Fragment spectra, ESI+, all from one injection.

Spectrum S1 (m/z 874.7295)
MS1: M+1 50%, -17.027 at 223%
Medium (5-25%):
284.269, 689.665, 714.680 [C47H88NO3+ loss of C3H12O7], 857.684
Strong (25-60%):
282.277 [C18H36NO+], 283.270, 375.185, 676.645, 689.629 [C41H85O7+ loss of C9H15NO3], 695.675 [C48H87O2+ loss of C2H13NO8], 713.682 [C48H89O3+ loss of C2H11NO7]
Very strong (above 60% of base peak):
282.294, 694.667 [C44H88NO4+ loss of C6H12O6], 712.680 [C44H90NO5+ loss of C6H10O5]
-> Ion C50H100NO10+, likely [M+H]+ of C50H99NO10; structure open. Confidence 0.96. Retention 6.0 min. Energy setting: 20.

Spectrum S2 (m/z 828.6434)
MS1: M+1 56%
Weak (below 5%):
306.275, 397.372, 701.624, 702.653
Medium (5-25%):
689.623 [C41H86O5P+ loss of C6H5NO3]
Very strong (above 60% of base peak):
687.625 [C45H83O4+ loss of C2H8NO4P], 688.635 [C41H87NO4P+ loss of C6H4O4]
-> [M+H]+ of PE 42:2, C47H90NO8P (rule-based lipid annotation). Retention 6.0 min. Energy setting: 20.

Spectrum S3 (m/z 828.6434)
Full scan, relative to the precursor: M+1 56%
Weak (below 5%):
109.106, 306.273, 306.288, 337.273
Medium (5-25%):
689.635
Strong (25-60%):
688.630
Very strong (above 60% of base peak):
687.628 [C45H83O4+ loss of C2H8NO4P]
-> PE 42:2, C47H90NO8P, [M+H]+; phosphatidylethanolamine by its class-specific fragments. Sum composition; the individual chains are not resolved. Retention 6.0 min. Energy setting: 20.

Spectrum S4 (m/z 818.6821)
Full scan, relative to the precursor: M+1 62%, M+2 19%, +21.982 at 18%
Weak (below 5%):
147.125, 189.169, 247.237, 258.237, 273.265, 401.271, 690.642
Medium (5-25%):
135.119, 149.134, 161.133 [C12H17+], 384.345, 384.374, 401.292
Very strong (above 60% of base peak):
383.370 [C28H47+]
-> Tentative: Glucopyranoside, (3beta,24R)-ergost-5-en-3-yl, 6-hexadecanoate (C50H88O7, [M+NH4]+), CCCCCCCCCCCCCCCC(=O)OCC1OC(OC2CCC3(C)C(=CCC4C3CCC3(C)C(C(C)CCC(C)C(C)C)CCC43)C2)C(O)C(O)C1O, or a close isomer. The spectrum does not place double bonds or branches. Retention 6.0 min. Energy setting: 20.

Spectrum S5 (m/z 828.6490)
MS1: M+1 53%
Weak (below 5%):
306.276, 397.390, 689.648 [C45H85O4+ loss of C2H6NO4P]
Medium (5-25%):
689.623 [C41H86O5P+ loss of C6H5NO3], 828.640 [precursor]
Strong (25-60%):
688.631
Very strong (above 60% of base peak):
687.626 [C45H83O4+ loss of C2H8NO4P]
-> PE 42:2, C47H90NO8P, [M+H]+; phosphatidylethanolamine by its class-specific fragments. Retention 6.0 min. Energy setting: 20.

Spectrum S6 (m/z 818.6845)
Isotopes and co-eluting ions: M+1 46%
Weak (below 5%):
175.153, 215.187, 383.276 [C29H35+]
Medium (5-25%):
119.085, 137.134, 149.144, 161.136, 243.211 [C18H27+], 384.365 [C27H46N+], 384.381, 385.372, 401.287 [C29H37O+], 689.643
Very strong (above 60% of base peak):
383.368 [C28H47+]
-> Tentative: Glucopyranoside, (3beta,24R)-ergost-5-en-3-yl, 6-hexadecanoate (C50H88O7, [M+NH4]+), C12(C)CCC(OC3OC(COC(=O)CCCCCCCCCCCCCCC)C(O)C(O)C3O)CC1=CCC1C2CCC2(C)C(C(C)CCC(C)C(C)C)CCC12, or a close isomer. Chain, branch and double-bond positions are not determined. Retention 6.0 min. Energy setting: 20.

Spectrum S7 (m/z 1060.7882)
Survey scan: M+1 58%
Weak (below 5%):
427.298 [C31H39O+], 720.653 [C45H86NO5+], 1007.111
Medium (5-25%):
133.105, 330.731, 338.289, 439.393 [C31H51O+], 703.635, 1060.780 [precursor]
Strong (25-60%):
440.415, 702.653 [C46H86O4+•]
Very strong (above 60% of base peak):
337.273 [C21H37O3+], 439.416 [C28H55O3+], 701.639
-> [M+NH4]+ of DGDG 18:2_25:0, C58H106O15 (rule-based lipid annotation). Retention 6.1 min. Energy setting: 20.

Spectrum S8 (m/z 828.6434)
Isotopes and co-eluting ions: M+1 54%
Weak (below 5%):
121.103, 123.116
Medium (5-25%):
689.631
Very strong (above 60% of base peak):
687.628 [C45H83O4+ loss of C2H8NO4P], 688.632
-> phosphatidylethanolamine; PE 42:2; C47H90NO8P; [M+H]+. Retention 6.1 min. Energy setting: 20.

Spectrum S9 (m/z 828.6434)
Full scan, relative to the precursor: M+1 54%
Weak (below 5%):
109.105, 111.117, 123.117, 155.817, 263.180, 263.237, 313.300, 401.293, 690.634, 828.650 [precursor]
Medium (5-25%):
689.633
Strong (25-60%):
687.596 [C44H79O5+ loss of C3H12NO3P]
Very strong (above 60% of base peak):
687.627 [C45H83O4+ loss of C2H8NO4P], 688.629
-> Level 3: PE 42:2 | C47H90NO8P | [M+H]+. Only the total of carbons and double bonds is known. Retention 6.1 min. Energy setting: 20.

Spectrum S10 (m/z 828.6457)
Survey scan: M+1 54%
Weak (below 5%):
264.228, 306.281, 395.360, 687.887
Medium (5-25%):
689.633, 828.656 [precursor]
Strong (25-60%):
688.633 [C41H87NO4P+ loss of C6H4O4]
Very strong (above 60% of base peak):
687.628 [C45H83O4+ loss of C2H8NO4P]
-> PE 42:2, C47H90NO8P, [M+H]+; phosphatidylethanolamine by its class-specific fragments. Sum composition; the individual chains are not resolved. Retention 6.1 min. Energy setting: 20.

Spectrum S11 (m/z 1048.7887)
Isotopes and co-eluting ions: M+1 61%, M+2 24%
Medium (5-25%):
339.303 [C25H39+], 340.301 [C24H38N+], 426.400, 427.395 [C30H51O+], 465.243 [C32H33O3+], 691.650, 707.667, 708.676, 939.732 [C51H103O14+ loss of C6H7NO]
Strong (25-60%):
690.607 [C43H80NO5+], 690.646
Very strong (above 60% of base peak):
339.287, 425.400 [C27H53O3+], 689.644 [C45H85O4+]
-> Level 4: C57H110NO15+. Retention 6.1 min. Energy setting: 20.

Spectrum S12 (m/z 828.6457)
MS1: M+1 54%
Weak (below 5%):
263.249, 306.272, 319.263, 397.380, 828.638
Medium (5-25%):
689.638
Strong (25-60%):
687.650, 688.630
Very strong (above 60% of base peak):
687.625 [C45H83O4+ loss of C2H8NO4P]
-> Level 3: PE 42:2 | C47H90NO8P | [M+H]+. Only the total of carbons and double bonds is known. Retention 6.1 min. Energy setting: 20.

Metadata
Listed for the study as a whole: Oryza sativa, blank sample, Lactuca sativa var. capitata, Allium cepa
MS platform: Waters Xevo G2 Q-Tof
Sample: organism: Ananas comosus; tissue: vegetative shoot apex, leaf
Project: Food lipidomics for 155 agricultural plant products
